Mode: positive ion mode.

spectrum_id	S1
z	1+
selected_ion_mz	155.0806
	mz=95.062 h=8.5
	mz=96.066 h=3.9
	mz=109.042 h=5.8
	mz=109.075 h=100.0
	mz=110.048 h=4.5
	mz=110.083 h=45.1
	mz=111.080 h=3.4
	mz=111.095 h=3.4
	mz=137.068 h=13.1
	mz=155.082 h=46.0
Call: Composition C7H11N2O2+; not identified further. Elutes at 20 s.
Candidates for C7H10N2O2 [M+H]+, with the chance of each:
- 2-(3,5-dimethylimidazol-4-yl)acetic acid, Cc1ncn(C)c1CC(=O)O 9%
- 2-(2,3-dimethylimidazol-4-yl)acetic acid, Cc1ncc(CC(=O)O)n1C 3%
- something else 88%

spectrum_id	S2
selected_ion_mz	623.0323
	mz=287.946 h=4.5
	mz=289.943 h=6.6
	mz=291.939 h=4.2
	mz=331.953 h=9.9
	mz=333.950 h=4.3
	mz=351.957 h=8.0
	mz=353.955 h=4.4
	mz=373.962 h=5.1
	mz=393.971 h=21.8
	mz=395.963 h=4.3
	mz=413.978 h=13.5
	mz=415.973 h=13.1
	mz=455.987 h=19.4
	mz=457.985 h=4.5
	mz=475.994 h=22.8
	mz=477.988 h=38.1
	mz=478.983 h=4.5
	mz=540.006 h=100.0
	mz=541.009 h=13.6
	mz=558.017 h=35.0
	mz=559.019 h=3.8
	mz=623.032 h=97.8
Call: Unassigned. Elutes at 244 s.

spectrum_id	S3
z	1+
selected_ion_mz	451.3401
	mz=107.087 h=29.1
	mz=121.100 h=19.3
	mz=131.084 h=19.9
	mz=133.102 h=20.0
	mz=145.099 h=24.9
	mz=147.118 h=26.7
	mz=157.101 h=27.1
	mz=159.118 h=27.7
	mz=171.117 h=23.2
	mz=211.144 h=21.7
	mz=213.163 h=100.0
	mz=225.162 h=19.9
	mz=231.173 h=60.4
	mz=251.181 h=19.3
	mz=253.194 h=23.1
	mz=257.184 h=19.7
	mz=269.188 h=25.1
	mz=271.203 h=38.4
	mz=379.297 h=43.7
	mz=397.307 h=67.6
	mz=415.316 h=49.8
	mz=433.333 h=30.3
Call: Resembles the [M+H-H2O]+ spectrum of 5beta-Bufol (CC(CCCC(C)(O)CO)C1CCC2C3C(O)CC4CC(O)CCC4(C)C3CC(O)C12C, m/z 435.3469); the precursor differs by +O. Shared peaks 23, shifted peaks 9. That gives C27H47O5+. Treat the relationship as a lead only. Elutes at 254 s.

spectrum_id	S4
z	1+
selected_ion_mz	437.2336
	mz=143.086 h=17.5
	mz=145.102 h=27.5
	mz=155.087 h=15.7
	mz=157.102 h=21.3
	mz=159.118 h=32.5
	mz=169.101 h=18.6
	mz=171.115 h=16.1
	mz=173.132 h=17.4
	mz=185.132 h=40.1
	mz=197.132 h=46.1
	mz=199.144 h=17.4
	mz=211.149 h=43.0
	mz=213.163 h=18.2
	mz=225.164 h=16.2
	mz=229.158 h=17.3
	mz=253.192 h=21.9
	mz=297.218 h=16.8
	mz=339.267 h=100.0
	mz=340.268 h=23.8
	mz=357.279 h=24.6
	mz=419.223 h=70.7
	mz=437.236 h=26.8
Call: Composition C24H37O5S+; not identified further. This ion alone may not settle the call. Elutes at 220 s.

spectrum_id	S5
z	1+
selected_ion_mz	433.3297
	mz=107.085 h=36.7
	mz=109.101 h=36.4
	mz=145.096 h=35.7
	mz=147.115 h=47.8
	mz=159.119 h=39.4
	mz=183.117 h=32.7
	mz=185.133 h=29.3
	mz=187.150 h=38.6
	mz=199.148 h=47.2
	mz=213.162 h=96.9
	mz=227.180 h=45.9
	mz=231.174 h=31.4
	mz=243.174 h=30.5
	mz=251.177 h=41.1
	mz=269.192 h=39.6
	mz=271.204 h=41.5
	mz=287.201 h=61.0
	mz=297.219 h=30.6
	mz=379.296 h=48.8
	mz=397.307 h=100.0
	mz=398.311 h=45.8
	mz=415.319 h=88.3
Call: Fragments: 415.319 C27H43O3+, 397.307 C27H41O2+, 287.201 C19H27O2+, 213.162 C16H21+. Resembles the [M+H-2H2O]+ spectrum of 5beta-Bufol (CC(CCCC(C)(O)CO)C1CCC2C3C(O)CC4CC(O)CCC4(C)C3CC(O)C12C, m/z 417.3363); the precursor differs by +O. (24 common, 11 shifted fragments) Ion formula C27H45O4+. Likely change: an extra oxygen (hydroxylated or oxidized form). Treat the relationship as a lead only. Co-elutes with S3, which gives this ion as a fragment: possibly formed in the source. Elutes at 252 s.

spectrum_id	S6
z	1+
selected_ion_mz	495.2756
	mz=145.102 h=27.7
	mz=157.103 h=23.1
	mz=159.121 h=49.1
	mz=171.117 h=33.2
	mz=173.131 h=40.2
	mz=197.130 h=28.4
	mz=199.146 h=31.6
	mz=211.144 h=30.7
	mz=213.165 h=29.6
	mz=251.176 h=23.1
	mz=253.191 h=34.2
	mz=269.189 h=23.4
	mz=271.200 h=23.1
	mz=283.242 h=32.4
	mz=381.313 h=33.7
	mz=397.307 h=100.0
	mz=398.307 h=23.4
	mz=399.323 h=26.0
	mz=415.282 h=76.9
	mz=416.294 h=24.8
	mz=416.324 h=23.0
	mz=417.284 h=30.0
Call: Composition C27H43O6S+; not identified further. This ion alone may not settle the call. Elutes at 239 s.

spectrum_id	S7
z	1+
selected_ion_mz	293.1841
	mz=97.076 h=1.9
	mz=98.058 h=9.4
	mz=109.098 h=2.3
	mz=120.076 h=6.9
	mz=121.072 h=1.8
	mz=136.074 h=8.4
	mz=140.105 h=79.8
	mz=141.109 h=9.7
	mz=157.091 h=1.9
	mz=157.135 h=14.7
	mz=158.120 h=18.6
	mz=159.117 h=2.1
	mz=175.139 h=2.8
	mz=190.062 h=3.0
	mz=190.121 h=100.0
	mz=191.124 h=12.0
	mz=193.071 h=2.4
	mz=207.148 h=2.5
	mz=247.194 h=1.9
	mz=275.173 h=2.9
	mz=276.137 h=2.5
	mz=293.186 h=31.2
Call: Assigned ions: 190.121 C12H16NO+, 140.105 C8H14NO+, 136.074 C8H10NO+. C16H25N2O3+; most likely C16H24N2O3 as [M+H]+. No structure assigned. Elutes at 138 s.

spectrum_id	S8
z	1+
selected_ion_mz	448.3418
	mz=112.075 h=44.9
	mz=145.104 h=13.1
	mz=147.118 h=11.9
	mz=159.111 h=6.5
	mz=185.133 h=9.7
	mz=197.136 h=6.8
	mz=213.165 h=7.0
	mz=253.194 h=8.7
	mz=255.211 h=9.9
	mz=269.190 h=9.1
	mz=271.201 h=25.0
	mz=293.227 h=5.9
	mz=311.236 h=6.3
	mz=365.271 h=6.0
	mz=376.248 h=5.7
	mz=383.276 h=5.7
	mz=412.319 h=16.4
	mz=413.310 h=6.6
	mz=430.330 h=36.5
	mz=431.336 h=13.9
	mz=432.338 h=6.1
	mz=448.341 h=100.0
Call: Main product ions: 430.330 C27H44NO3+, 412.319 C27H42NO2+, 112.075 C6H10NO+. Composition C27H46NO4+; not identified further. Elutes at 244 s.
Candidates, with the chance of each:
- CC1CCC2(NC1)OC1CC3C4C(O)CC5CC(O)CCC5(C)C4C(O)CC3(C)C1C2C as [M+H]+ 15%
- 1beta-Hydroxycrabbogenin, C=C1CCC2(OC1)OC1CC3C4CCC5CC(O)CC(O)C5(C)C4CCC3(C)C1C2C as [M+NH4]+ 15%
- Isoesculeogenin A, CC1C2C(CC3C4CCC5CC(O)CCC5(C)C4CCC32C)OC12NCC(CO)CC2O as [M+H]+ 10%
- something else 60%

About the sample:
Source given for the study: animalia
Acquired on: maXis
Preparation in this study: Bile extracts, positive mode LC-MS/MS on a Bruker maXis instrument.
Material: bile
Method: positive mode LC-MS/MS, maXis
Title: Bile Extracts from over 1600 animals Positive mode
